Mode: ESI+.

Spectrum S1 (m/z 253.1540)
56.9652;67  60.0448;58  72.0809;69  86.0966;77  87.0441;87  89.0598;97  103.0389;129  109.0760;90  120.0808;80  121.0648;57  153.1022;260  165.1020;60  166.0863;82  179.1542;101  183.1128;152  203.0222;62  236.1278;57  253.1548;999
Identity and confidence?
Assigned ions: 183.1128 C9H15N2O2+, 179.1542 C11H19N2+, 153.1022 C8H13N2O+, 103.0389 C4H7O3+. Ion formula probably C13H21N2O3+. (p = 0.61). It comes off at 60 s.

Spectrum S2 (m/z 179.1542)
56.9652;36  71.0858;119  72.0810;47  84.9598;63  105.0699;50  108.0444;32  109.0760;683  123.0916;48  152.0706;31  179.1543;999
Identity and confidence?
Assigned ions: 123.0916 C7H11N2+, 109.0760 C6H9N2+, 105.0699 C8H9+, 71.0858 C5H11+. The ion is C11H19N2+. (p = 0.99). It comes off at 61 s.

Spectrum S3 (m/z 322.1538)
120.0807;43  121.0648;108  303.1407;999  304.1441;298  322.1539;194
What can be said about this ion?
No annotation. It comes off at 62 s.

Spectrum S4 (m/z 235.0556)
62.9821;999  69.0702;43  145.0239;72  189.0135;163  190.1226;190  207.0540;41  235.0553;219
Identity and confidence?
No confident match or formula. It comes off at 63 s.

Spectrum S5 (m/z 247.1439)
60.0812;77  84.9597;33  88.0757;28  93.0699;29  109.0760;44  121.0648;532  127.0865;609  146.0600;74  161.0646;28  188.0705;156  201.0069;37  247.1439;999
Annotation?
Fragments: 127.0865 C6H11N2O+, 121.0648 C8H9O+. The ion is C14H19N2O2+. (p = 0.98). It comes off at 64 s.

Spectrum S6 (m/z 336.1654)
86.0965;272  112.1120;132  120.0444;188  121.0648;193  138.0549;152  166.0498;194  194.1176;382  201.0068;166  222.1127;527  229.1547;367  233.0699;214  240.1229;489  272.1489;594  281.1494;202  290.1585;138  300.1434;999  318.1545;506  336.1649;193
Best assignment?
Fragment formulas: 300.1434 C14H22NO6+, 272.1489 C13H22NO5+, 222.1127 C12H16NO3+. Likely formula C14H25NO8 ([M+H]+, ion C14H26NO8+). (p = 0.96). It comes off at 66 s.

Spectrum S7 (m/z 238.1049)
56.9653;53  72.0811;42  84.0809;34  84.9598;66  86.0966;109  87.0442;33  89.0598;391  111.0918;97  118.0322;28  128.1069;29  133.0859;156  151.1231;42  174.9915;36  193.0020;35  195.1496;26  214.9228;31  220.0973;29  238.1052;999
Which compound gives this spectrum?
The ion is C10H17NNaO4+. Likely class: Carboxylic acids and derivatives. This ion alone may not settle the call. (p = 0.97). It comes off at 79 s.

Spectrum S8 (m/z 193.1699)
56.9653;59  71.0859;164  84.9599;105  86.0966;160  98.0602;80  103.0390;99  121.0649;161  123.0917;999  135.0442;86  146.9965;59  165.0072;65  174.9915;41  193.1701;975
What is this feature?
Peaks explained: 123.0917 C7H11N2+, 86.0966 C5H12N+, 71.0859 C5H11+. The ion is C12H21N2+. (p = 0.98). It comes off at 81 s.

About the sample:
Species: Homo sapiens
MS platform: Q Exactive
Study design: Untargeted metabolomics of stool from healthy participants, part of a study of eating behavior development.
Clinical group: healthy
Method: C18 RP-UHPLC, Q Exactive, positive mode
Material: stool
Extract: ethanol-water (9:1)
Title: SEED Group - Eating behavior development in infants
